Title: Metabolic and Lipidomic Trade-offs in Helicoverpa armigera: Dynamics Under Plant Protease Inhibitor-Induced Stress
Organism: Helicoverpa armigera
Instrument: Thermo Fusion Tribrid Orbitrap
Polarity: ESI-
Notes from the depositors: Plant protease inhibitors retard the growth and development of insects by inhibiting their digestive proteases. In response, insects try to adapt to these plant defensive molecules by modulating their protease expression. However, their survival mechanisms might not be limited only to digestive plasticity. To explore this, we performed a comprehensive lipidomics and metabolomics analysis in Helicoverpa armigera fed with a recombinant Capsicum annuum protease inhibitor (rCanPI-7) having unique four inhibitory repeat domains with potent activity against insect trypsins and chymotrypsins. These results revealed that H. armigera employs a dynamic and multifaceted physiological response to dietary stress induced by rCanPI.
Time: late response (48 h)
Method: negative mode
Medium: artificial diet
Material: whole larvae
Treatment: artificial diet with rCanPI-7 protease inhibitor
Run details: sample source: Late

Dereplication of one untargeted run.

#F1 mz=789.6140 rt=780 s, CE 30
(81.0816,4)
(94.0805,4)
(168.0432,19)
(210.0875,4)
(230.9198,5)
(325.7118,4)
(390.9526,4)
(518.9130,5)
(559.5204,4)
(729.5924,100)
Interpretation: Level 3: SM 37:1;O2 | C42H85N2O6P | [M+HCOO]-.
Assigned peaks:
729.5924 C41H82N2O6P- loss of C2H4O2
168.0432 C4H11NO4P-

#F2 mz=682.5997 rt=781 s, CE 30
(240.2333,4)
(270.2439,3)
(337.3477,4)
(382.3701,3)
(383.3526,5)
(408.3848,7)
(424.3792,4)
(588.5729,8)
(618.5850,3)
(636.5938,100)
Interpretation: Ion formula C41H80NO6-; adduct and structure open.
Assigned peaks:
636.5938 C40H78NO4- loss of CH2O2
588.5729 C39H74NO2- loss of C2H6O4
408.3848 C26H50NO2-
383.3526 C24H47O3-
337.3477 C23H45O-

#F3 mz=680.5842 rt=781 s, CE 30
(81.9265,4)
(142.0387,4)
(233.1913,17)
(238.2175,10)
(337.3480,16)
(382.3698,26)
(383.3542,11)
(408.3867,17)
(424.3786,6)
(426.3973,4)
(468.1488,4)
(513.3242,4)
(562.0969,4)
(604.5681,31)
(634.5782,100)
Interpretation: Ion formula C41H78NO6-; adduct and structure open. Likely class: Fatty Acyls.
Assigned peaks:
634.5782 C40H76NO4- loss of CH2O2
604.5681 C39H74NO3- loss of C2H4O3
424.3786 C26H50NO3-
408.3867 C26H50NO2-
383.3542 C24H47O3-
382.3698 C24H48NO2-
337.3480 C23H45O-
238.2175 C15H28NO-
233.1913 C16H25O-

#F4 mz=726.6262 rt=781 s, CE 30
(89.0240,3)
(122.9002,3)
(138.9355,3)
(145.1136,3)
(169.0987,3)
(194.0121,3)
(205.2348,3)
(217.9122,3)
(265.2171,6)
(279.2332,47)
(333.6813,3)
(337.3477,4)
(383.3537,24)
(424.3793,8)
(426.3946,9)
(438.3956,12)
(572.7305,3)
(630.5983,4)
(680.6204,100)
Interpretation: Ion formula C43H84NO7-; adduct and structure open. Likely class: Sphingolipids.
Assigned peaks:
680.6204 C42H82NO5- loss of CH2O2
438.3956 C27H52NO3-
426.3946 C26H52NO3-
424.3793 C26H50NO3-
383.3537 C24H47O3-
337.3477 C23H45O-
279.2332 C18H31O2-
265.2171 C17H29O2-

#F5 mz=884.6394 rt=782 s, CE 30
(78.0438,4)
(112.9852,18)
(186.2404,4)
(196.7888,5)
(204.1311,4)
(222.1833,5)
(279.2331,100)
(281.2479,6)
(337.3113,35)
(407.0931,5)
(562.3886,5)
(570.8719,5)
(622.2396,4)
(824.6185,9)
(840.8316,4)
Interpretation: Lipid: PC 18:2_22:1 (C48H90NO8P, [M+HCOO]-).
Assigned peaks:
824.6185 C47H87NO8P- loss of C2H4O2
562.3886 C29H57NO7P-
337.3113 C22H41O2-
281.2479 C18H33O2-
279.2331 C18H31O2-

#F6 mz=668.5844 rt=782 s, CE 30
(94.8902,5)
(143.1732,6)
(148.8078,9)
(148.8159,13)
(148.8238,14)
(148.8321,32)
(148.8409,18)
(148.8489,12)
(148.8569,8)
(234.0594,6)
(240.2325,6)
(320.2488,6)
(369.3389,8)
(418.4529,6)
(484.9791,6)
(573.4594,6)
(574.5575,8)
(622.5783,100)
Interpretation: Ion formula C40H78NO6-; adduct and structure open.
Assigned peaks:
622.5783 C39H76NO4- loss of CH2O2
574.5575 C38H72NO2- loss of C2H6O4
369.3389 C23H45O3-
240.2325 C15H30NO-

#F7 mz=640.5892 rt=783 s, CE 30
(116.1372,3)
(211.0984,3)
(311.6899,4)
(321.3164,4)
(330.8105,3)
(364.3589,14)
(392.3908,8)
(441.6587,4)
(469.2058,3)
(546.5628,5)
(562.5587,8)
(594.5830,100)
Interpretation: Ion formula C39H78NO5-; adduct and structure open. Likely class: Sphingolipids.
Assigned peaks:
594.5830 C38H76NO3- loss of CH2O2
562.5587 C37H72NO2- loss of C2H6O3
546.5628 C37H72NO- loss of C2H6O4
392.3908 C26H50NO-
364.3589 C24H46NO-

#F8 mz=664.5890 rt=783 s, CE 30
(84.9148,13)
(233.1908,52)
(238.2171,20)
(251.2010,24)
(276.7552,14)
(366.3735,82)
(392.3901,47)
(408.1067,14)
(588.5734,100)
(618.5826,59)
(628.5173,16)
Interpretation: Ion formula C41H78NO5-; adduct and structure open.
Assigned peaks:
618.5826 C40H76NO3- loss of CH2O2
588.5734 C39H74NO2- loss of C2H4O3
392.3901 C26H50NO-
366.3735 C24H48NO-
251.2010 C16H27O2-
238.2171 C15H28NO-
233.1908 C16H25O-

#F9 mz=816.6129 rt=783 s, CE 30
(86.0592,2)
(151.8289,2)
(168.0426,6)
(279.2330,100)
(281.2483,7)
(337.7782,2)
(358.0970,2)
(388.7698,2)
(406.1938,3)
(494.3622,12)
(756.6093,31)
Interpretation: Ion formula C45H87NO9P-; adduct and structure open. Likely class: Glycerophospholipids.
Assigned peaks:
494.3622 C25H53NO6P-
281.2483 C18H33O2-
279.2330 C18H31O2-
168.0426 C4H11NO4P-

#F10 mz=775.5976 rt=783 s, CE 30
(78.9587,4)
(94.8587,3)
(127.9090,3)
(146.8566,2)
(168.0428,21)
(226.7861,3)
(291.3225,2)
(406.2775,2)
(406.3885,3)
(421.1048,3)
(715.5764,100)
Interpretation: Level 3: SM 36:1;O2 | C41H83N2O6P | [M+HCOO]-.
Assigned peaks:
715.5764 C40H80N2O6P- loss of C2H4O2
168.0428 C4H11NO4P-

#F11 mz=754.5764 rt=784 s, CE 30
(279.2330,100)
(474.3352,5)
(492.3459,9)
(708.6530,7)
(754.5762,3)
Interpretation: [M-H]- of PE O-38:3, C43H82NO7P.
Assigned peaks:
754.5762 precursor
492.3459 C25H51NO6P-
474.3352 C25H49NO5P-
279.2330 C18H31O2-

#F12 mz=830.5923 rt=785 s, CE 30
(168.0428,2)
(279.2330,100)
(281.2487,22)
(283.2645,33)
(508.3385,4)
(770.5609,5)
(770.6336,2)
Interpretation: Ion C45H85NO10P-, likely [M+HCOO]- of C44H84NO8P; structure open. Likely class: Glycerophospholipids.
Assigned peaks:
508.3385 C25H51NO7P-
283.2645 C18H35O2-
281.2487 C18H33O2-
279.2330 C18H31O2-

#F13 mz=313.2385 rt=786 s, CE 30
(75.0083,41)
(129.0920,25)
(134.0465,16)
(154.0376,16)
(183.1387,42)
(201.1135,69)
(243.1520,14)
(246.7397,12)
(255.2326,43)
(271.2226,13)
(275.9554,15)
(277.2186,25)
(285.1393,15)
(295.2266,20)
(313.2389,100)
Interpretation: Ion formula C18H33O4-; adduct and structure open. Likely class: Fatty Acyls.
Assigned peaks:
313.2389 precursor
295.2266 C18H31O3- loss of H2O
277.2186 C18H29O2- loss of 2 H2O
255.2326 C16H31O2- loss of C2H2O2
201.1135 C10H17O4- loss of C8H16
183.1387 C11H19O2- loss of C7H14O2
129.0920 C7H13O2- loss of C11H20O2
75.0083 C2H3O3-

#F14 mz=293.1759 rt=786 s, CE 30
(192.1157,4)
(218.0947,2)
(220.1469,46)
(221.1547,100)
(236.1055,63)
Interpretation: Ion formula C17H25O4-; adduct and structure open.
Assigned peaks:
236.1055 C13H16O4-•
221.1547 C14H21O2- loss of C3H4O2
220.1469 C14H20O2-•

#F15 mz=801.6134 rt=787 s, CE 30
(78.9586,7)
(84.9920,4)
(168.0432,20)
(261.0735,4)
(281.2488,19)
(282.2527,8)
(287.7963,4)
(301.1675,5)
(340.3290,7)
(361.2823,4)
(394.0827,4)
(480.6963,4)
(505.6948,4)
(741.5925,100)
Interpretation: Lipid: SM 38:2;O2 (C43H85N2O6P, [M+HCOO]-).
Assigned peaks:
741.5925 C42H82N2O6P- loss of C2H4O2
281.2488 C18H33O2-
168.0432 C4H11NO4P-
78.9586 O3P-

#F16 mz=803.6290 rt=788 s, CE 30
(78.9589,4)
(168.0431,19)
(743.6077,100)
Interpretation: [M+HCOO]- of SM 38:1;O2, C43H87N2O6P.
Assigned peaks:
743.6077 C42H84N2O6P- loss of C2H4O2
168.0431 C4H11NO4P-

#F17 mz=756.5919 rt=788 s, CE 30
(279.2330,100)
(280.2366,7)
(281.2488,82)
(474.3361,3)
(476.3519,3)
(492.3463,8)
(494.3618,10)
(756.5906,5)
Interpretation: Ion formula C43H83NO7P-; adduct and structure open. Likely class: Glycerophospholipids.
Assigned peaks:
756.5906 precursor
494.3618 C25H53NO6P-
492.3463 C25H51NO6P-
281.2488 C18H33O2-
279.2330 C18H31O2-

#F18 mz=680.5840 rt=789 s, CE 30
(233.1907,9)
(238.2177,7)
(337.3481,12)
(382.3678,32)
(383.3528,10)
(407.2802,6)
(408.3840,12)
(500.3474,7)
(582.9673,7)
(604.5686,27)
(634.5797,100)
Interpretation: Ion formula C41H78NO6-; adduct and structure open. Likely class: Fatty Acyls.
Assigned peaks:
634.5797 C40H76NO4- loss of CH2O2
604.5686 C39H74NO3- loss of C2H4O3
408.3840 C26H50NO2-
383.3528 C24H47O3-
382.3678 C24H48NO2-
337.3481 C23H45O-
238.2177 C15H28NO-
233.1907 C16H25O-
